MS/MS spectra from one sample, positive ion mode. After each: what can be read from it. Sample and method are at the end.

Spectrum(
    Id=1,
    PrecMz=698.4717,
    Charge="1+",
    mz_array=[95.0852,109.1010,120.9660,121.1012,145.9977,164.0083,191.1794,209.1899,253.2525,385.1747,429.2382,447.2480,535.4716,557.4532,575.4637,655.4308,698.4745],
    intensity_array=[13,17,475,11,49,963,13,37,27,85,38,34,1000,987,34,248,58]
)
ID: C36H70NNaO8P+; most likely C36H70NO8P as [M+Na]+. No structure assigned. Class: Glycerophospholipids. Estimated probability 0.99. Retention time: 18.1 min.
Peak assignments: 698.4745 precursor | 655.4308 C34H65NaO8P+ (loss of C2H5N) | 557.4532 C34H62NaO4+ (loss of C2H8NO4P) | 535.4716 C34H63O4+ (loss of C2H7NNaO4P) | 385.1747 C17H31NaO6P+ | 164.0083 C2H8NNaO4P+ | 145.9977 C2H6NNaO3P+

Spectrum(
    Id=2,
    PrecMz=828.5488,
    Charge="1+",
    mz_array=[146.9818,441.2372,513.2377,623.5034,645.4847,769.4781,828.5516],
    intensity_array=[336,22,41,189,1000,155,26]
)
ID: C46H80NNaO8P+; most likely C46H80NO8P as [M+Na]+. No structure assigned. Estimated probability 0.98. Retention time: 18.4 min.
Peak assignments: 828.5516 precursor | 769.4781 C43H71NaO8P+ (loss of C3H9N) | 623.5034 C41H67O4+ | 513.2377 C27H39NaO6P+ | 146.9818 C2H5NaO4P+

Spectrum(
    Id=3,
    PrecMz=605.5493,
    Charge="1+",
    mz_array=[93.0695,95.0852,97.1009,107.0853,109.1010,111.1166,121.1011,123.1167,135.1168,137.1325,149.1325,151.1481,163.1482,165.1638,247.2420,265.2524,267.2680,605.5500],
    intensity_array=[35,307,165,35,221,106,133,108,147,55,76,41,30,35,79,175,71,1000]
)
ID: C39H73O4+; most likely C39H74O5 as [M+H-H2O]+. No structure assigned. Class: Glycerolipids. Estimated probability 0.95. Retention time: 18.6 min.
Peak assignments: 605.5500 precursor | 267.2680 C18H35O+ | 265.2524 C18H33O+ | 247.2420 C18H31+ | 165.1638 C12H21+ | 163.1482 C12H19+ | 151.1481 C11H19+ | 149.1325 C11H17+ | 137.1325 C10H17+ | 135.1168 C10H15+ | 123.1167 C9H15+ | 121.1011 C9H13+ | 111.1166 C8H15+ | 109.1010 C8H13+ | 107.0853 C8H11+ | 97.1009 C7H13+ | 95.0852 C7H11+ | 93.0695 C7H9+

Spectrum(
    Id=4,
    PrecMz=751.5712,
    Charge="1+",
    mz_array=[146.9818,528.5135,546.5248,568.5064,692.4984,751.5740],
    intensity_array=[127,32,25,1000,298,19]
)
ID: Lipid SM 36:2;O2 (C41H81N2O6P, [M+Na]+); chains and positions are not fixed. Estimated probability 0.99. Retention time: 18.7 min.
Peak assignments: 751.5740 precursor | 692.4984 C38H72NNaO6P+ (loss of C3H9N) | 146.9818 C2H5NaO4P+

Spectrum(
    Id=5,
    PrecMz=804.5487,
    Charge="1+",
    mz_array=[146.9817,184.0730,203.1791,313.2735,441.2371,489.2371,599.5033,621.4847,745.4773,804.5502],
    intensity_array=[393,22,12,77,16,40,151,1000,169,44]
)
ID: C44H80NNaO8P+; most likely C44H80NO8P as [M+Na]+. No structure assigned. Class: Glycerophospholipids. Estimated probability 0.95. Retention time: 18.9 min.
Peak assignments: 804.5502 precursor | 745.4773 C41H71NaO8P+ (loss of C3H9N) | 599.5033 C39H67O4+ | 489.2371 C25H39NaO6P+ | 313.2735 C19H37O3+ | 146.9817 C2H5NaO4P+

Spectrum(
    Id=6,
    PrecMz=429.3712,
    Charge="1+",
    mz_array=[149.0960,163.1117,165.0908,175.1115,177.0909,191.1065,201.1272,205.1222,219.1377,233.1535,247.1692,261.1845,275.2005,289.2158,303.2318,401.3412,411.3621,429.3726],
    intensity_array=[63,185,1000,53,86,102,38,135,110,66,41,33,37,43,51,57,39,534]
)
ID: Composition C29H49O2+; not identified further. Estimated probability 0.93. Retention time: 19.0 min.
Peak assignments: 429.3726 precursor | 401.3412 C27H45O2+ (loss of C2H4) | 303.2318 C20H31O2+ (loss of C9H18) | 289.2158 C19H29O2+ (loss of C10H20) | 247.1692 C16H23O2+ (loss of C13H26) | 233.1535 C15H21O2+ (loss of C14H28) | 219.1377 C14H19O2+ | 205.1222 C13H17O2+ | 191.1065 C12H15O2+ | 177.0909 C11H13O2+ | 175.1115 C12H15O+ | 165.0908 C10H13O2+ | 163.1117 C11H15O+ | 149.0960 C10H13O+

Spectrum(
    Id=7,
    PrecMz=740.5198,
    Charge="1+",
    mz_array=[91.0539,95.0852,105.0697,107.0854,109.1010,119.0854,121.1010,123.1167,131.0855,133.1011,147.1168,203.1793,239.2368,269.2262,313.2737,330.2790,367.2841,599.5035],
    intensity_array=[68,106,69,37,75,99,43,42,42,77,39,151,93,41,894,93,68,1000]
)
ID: phosphatidylethanolamine; PE 36:4; C41H74NO8P; [M+H]+. Sum composition; the individual chains are not resolved. Retention time: 19.2 min.
Peak assignments: 599.5035 C39H67O4+ (loss of C2H8NO4P) | 367.2841 C22H39O4+ | 330.2790 C22H36NO+ | 313.2737 C19H37O3+ | 269.2262 C20H29+ | 239.2368 C16H31O+ | 203.1793 C15H23+ | 133.1011 C10H13+ | 131.0855 C10H11+ | 123.1167 C9H15+ | 121.1010 C9H13+ | 119.0854 C9H11+ | 109.1010 C8H13+ | 105.0697 C8H9+ | 95.0852 C7H11+ | 91.0539 C7H7+

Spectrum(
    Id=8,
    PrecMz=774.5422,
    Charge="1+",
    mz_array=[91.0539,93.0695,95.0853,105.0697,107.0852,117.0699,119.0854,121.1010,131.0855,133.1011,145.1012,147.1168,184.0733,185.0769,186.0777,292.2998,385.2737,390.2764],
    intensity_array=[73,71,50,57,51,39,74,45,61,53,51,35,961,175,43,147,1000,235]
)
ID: Composition C45H77NO7P+; not identified further. Estimated probability 0.99. Retention time: 19.9 min.
Peak assignments: 390.2764 C20H41NO4P+ | 385.2737 C25H37O3+ | 292.2998 C20H38N+ | 184.0733 C5H15NO4P+ | 145.1012 C11H13+ | 133.1011 C10H13+ | 131.0855 C10H11+ | 121.1010 C9H13+ | 119.0854 C9H11+ | 107.0852 C8H11+ | 105.0697 C8H9+ | 95.0853 C7H11+ | 93.0695 C7H9+ | 91.0539 C7H7+

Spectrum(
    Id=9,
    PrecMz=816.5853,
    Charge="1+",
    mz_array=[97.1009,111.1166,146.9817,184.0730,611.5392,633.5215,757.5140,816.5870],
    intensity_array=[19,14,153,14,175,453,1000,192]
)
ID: C46H84NNaO7P+; most likely C46H84NO7P as [M+Na]+. No structure assigned. Estimated probability 0.95. Retention time: 20.1 min.
Peak assignments: 816.5870 precursor | 757.5140 C43H75NaO7P+ (loss of C3H9N) | 146.9817 C2H5NaO4P+

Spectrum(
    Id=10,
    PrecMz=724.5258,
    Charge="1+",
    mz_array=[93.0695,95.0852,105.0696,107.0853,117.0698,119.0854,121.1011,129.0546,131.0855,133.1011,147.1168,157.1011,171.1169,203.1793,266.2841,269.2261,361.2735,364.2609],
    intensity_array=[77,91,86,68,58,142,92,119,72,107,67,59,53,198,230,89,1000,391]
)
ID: Composition C41H75NO7P+; not identified further. Estimated probability 1.00. Retention time: 20.2 min.
Peak assignments: 364.2609 C18H39NO4P+ | 361.2735 C23H37O3+ | 269.2261 C20H29+ | 266.2841 C18H36N+ | 203.1793 C15H23+ | 171.1169 C13H15+ | 157.1011 C12H13+ | 147.1168 C11H15+ | 133.1011 C10H13+ | 131.0855 C10H11+ | 129.0546 C6H9O3+ | 121.1011 C9H13+ | 119.0854 C9H11+ | 117.0698 C9H9+ | 107.0853 C8H11+ | 105.0696 C8H9+ | 95.0852 C7H11+ | 93.0695 C7H9+

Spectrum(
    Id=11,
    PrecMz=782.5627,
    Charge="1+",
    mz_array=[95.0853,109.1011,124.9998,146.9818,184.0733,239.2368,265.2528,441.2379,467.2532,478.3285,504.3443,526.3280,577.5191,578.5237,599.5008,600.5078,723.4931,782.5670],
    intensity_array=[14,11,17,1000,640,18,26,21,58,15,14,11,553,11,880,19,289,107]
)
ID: Lipid PC 34:1 (C42H82NO8P, [M+Na]+); chains and positions are not fixed. Estimated probability 0.97. Retention time: 20.6 min.
Peak assignments: 782.5670 precursor | 723.4931 C39H73NaO8P+ (loss of C3H9N) | 577.5191 C37H69O4+ | 467.2532 C23H41NaO6P+ | 146.9818 C2H5NaO4P+

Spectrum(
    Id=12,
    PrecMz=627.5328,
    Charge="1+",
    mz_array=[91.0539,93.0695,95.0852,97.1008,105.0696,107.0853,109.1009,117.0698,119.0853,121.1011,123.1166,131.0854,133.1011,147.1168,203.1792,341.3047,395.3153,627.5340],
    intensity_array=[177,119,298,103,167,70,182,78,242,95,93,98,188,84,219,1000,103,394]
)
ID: C41H71O4+; most likely C41H72O5 as [M+H-H2O]+. No structure assigned. Class: Glycerolipids. Estimated probability 0.95. Retention time: 21.1 min.
Peak assignments: 627.5340 precursor | 395.3153 C24H43O4+ | 341.3047 C21H41O3+ | 203.1792 C15H23+ | 147.1168 C11H15+ | 133.1011 C10H13+ | 131.0854 C10H11+ | 123.1166 C9H15+ | 121.1011 C9H13+ | 119.0853 C9H11+ | 117.0698 C9H9+ | 109.1009 C8H13+ | 107.0853 C8H11+ | 105.0696 C8H9+ | 97.1008 C7H13+ | 95.0852 C7H11+ | 93.0695 C7H9+ | 91.0539 C7H7+

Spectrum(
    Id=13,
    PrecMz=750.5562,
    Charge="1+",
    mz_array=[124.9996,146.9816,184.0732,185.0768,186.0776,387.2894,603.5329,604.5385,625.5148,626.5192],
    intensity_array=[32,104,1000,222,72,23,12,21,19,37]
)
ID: Unassigned. Retention time: 21.2 min.

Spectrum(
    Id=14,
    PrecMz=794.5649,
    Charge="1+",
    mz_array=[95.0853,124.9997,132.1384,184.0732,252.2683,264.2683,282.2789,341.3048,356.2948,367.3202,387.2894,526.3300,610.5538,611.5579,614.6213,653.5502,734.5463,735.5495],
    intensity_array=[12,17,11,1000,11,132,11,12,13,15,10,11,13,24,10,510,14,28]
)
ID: Composition C45H81NO8P+; not identified further. Class: Glycerophospholipids. Estimated probability 0.99. Retention time: 21.3 min.
Peak assignments: 653.5502 C43H73O4+ (loss of C2H8NO4P) | 264.2683 C18H34N+ | 184.0732 C5H15NO4P+

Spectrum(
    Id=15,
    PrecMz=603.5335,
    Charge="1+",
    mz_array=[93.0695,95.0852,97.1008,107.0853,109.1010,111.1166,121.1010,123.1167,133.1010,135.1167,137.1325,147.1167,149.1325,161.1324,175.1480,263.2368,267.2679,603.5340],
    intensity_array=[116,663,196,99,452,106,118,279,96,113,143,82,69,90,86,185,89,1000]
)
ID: Composition C39H71O4+; not identified further. Class: Glycerolipids. Estimated probability 1.00. Retention time: 21.3 min.
Peak assignments: 603.5340 precursor | 267.2679 C18H35O+ | 263.2368 C18H31O+ | 175.1480 C13H19+ | 161.1324 C12H17+ | 149.1325 C11H17+ | 147.1167 C11H15+ | 137.1325 C10H17+ | 135.1167 C10H15+ | 133.1010 C10H13+ | 123.1167 C9H15+ | 121.1010 C9H13+ | 111.1166 C8H15+ | 109.1010 C8H13+ | 107.0853 C8H11+ | 97.1008 C7H13+ | 95.0852 C7H11+ | 93.0695 C7H9+

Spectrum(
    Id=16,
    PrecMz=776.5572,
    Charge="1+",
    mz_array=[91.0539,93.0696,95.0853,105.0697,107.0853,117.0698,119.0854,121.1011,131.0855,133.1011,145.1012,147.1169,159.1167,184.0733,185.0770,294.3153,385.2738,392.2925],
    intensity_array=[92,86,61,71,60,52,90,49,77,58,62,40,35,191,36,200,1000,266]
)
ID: Composition C45H79NO7P+; not identified further. Class: Glycerophospholipids. Estimated probability 1.00. Retention time: 21.5 min.
Peak assignments: 392.2925 C20H43NO4P+ | 385.2738 C25H37O3+ | 294.3153 C20H40N+ | 184.0733 C5H15NO4P+ | 147.1169 C11H15+ | 145.1012 C11H13+ | 133.1011 C10H13+ | 131.0855 C10H11+ | 121.1011 C9H13+ | 119.0854 C9H11+ | 117.0698 C9H9+ | 107.0853 C8H11+ | 105.0697 C8H9+ | 95.0853 C7H11+ | 93.0696 C7H9+ | 91.0539 C7H7+

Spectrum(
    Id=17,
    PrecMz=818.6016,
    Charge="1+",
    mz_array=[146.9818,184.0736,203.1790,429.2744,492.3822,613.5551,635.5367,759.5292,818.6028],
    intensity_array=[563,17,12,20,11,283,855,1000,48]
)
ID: C46H86NNaO7P+; most likely C46H86NO7P as [M+Na]+. No structure assigned. Estimated probability 0.99. Retention time: 21.8 min.
Peak assignments: 818.6028 precursor | 759.5292 C43H77NaO7P+ (loss of C3H9N) | 613.5551 C41H73O3+ | 146.9818 C2H5NaO4P+

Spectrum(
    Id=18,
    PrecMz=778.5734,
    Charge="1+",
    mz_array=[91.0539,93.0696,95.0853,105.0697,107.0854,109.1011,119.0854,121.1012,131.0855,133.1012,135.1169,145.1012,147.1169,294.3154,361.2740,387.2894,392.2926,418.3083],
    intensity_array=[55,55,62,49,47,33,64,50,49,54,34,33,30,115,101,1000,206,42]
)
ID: Composition C45H81NO7P+; not identified further. Estimated probability 1.00. Retention time: 22.0 min.
Peak assignments: 392.2926 C20H43NO4P+ | 387.2894 C25H39O3+ | 361.2740 C23H37O3+ | 294.3154 C20H40N+ | 133.1012 C10H13+ | 131.0855 C10H11+ | 121.1012 C9H13+ | 119.0854 C9H11+ | 107.0854 C8H11+ | 105.0697 C8H9+ | 95.0853 C7H11+ | 93.0696 C7H9+ | 91.0539 C7H7+

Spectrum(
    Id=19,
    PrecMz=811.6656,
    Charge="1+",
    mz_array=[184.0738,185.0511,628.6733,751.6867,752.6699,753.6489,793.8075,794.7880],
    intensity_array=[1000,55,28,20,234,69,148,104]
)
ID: [M+H]+ of SM 42:3;O2, C47H91N2O6P (rule-based lipid annotation). Retention time: 22.2 min.
Peak assignments: 753.6489 C46H90O5P+ (loss of CH2N2O) | 752.6699 C46H91NO4P+ (loss of CHNO2) | 184.0738 C5H15NO4P+

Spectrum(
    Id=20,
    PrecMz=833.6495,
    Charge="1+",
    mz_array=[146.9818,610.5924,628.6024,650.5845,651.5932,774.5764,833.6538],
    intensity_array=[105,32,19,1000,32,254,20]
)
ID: C47H91N2NaO6P+; most likely C47H91N2O6P as [M+Na]+. No structure assigned. Class: Sphingolipids. Estimated probability 1.00. Retention time: 22.4 min.
Peak assignments: 833.6538 precursor | 774.5764 C44H82NNaO6P+ (loss of C3H9N) | 146.9818 C2H5NaO4P+

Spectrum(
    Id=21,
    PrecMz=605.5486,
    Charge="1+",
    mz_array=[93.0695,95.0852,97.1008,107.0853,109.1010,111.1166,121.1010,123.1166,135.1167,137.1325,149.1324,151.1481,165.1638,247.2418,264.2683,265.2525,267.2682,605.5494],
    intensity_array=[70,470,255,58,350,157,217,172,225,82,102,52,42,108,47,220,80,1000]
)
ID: C39H73O4+; most likely C39H74O5 as [M+H-H2O]+. No structure assigned. Estimated probability 0.95. Retention time: 22.4 min.
Peak assignments: 605.5494 precursor | 267.2682 C18H35O+ | 265.2525 C18H33O+ | 247.2418 C18H31+ | 165.1638 C12H21+ | 151.1481 C11H19+ | 149.1324 C11H17+ | 137.1325 C10H17+ | 135.1167 C10H15+ | 123.1166 C9H15+ | 121.1010 C9H13+ | 111.1166 C8H15+ | 109.1010 C8H13+ | 107.0853 C8H11+ | 97.1008 C7H13+ | 95.0852 C7H11+ | 93.0695 C7H9+

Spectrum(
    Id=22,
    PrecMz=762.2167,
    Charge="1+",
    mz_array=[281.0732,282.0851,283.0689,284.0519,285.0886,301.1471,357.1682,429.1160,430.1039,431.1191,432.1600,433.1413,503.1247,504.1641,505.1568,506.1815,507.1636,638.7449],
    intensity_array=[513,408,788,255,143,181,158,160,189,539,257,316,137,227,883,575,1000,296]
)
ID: Unknown. Retention time: 22.8 min.

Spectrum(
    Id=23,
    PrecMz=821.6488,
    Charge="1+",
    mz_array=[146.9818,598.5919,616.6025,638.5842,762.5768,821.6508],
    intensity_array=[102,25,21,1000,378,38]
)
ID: C46H91N2NaO6P+; most likely C46H91N2O6P as [M+Na]+. No structure assigned. Estimated probability 0.99. Retention time: 22.9 min.
Peak assignments: 821.6508 precursor | 762.5768 C43H82NNaO6P+ (loss of C3H9N) | 146.9818 C2H5NaO4P+

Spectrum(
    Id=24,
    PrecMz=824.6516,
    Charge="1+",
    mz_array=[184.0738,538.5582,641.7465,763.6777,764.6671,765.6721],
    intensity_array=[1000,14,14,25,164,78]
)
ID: [M+H]+ of PC O-40:4, C48H90NO7P (rule-based lipid annotation). Sum composition; the individual chains are not resolved. Retention time: 23.0 min.
Peak assignments: 184.0738 C5H15NO4P+

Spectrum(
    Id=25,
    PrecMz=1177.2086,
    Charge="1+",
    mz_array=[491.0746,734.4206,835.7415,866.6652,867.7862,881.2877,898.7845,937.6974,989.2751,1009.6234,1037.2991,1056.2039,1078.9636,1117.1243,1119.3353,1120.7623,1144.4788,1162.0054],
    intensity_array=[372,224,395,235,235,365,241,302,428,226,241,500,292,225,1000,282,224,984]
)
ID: No confident match or formula. Retention time: 23.1 min.

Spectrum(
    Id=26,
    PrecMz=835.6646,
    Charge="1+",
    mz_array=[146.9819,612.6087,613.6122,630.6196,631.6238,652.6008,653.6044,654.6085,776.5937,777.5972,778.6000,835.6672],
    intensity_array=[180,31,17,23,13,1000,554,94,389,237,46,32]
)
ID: Lipid SM 42:2;O2 (C47H93N2O6P, [M+Na]+); chains and positions are not fixed. Estimated probability 1.00. Retention time: 23.1 min.
Peak assignments: 835.6672 precursor | 776.5937 C44H84NNaO6P+ (loss of C3H9N) | 146.9819 C2H5NaO4P+

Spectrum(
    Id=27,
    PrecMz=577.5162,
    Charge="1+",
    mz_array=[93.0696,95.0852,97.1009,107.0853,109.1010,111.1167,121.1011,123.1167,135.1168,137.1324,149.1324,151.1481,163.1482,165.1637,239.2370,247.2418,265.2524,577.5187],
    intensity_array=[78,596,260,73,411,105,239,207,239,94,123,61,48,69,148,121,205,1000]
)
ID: Composition C37H69O4+; not identified further. Estimated probability 1.00. Retention time: 23.3 min.
Peak assignments: 577.5187 precursor | 265.2524 C18H33O+ | 247.2418 C18H31+ | 239.2370 C16H31O+ | 165.1637 C12H21+ | 163.1482 C12H19+ | 151.1481 C11H19+ | 149.1324 C11H17+ | 137.1324 C10H17+ | 135.1168 C10H15+ | 123.1167 C9H15+ | 121.1011 C9H13+ | 111.1167 C8H15+ | 109.1010 C8H13+ | 107.0853 C8H11+ | 97.1009 C7H13+ | 95.0852 C7H11+ | 93.0696 C7H9+

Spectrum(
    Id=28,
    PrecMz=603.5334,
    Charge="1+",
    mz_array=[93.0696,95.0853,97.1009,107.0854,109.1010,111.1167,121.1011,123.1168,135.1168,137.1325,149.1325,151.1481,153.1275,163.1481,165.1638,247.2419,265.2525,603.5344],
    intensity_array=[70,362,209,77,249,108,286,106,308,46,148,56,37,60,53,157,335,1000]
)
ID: Composition C39H71O4+; not identified further. Class: Glycerolipids. Estimated probability 1.00. Retention time: 23.4 min.
Peak assignments: 603.5344 precursor | 265.2525 C18H33O+ | 247.2419 C18H31+ | 165.1638 C12H21+ | 163.1481 C12H19+ | 153.1275 C10H17O+ | 151.1481 C11H19+ | 149.1325 C11H17+ | 137.1325 C10H17+ | 135.1168 C10H15+ | 123.1168 C9H15+ | 121.1011 C9H13+ | 111.1167 C8H15+ | 109.1010 C8H13+ | 107.0854 C8H11+ | 97.1009 C7H13+ | 95.0853 C7H11+ | 93.0696 C7H9+

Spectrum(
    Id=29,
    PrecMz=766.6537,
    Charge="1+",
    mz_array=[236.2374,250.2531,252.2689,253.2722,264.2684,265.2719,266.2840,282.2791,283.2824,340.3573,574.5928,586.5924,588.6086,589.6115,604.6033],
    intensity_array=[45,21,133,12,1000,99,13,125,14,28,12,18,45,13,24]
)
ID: C46H88NO7+; most likely C46H89NO8 as [M+H-H2O]+. No structure assigned. Estimated probability 0.99. Retention time: 23.6 min.
Peak assignments: 588.6086 C40H78NO+ (loss of C6H10O6) | 282.2791 C18H36NO+ | 264.2684 C18H34N+ | 252.2689 C17H34N+ | 236.2374 C16H30N+

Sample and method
Instrument: LTQ Velos ETD
Sample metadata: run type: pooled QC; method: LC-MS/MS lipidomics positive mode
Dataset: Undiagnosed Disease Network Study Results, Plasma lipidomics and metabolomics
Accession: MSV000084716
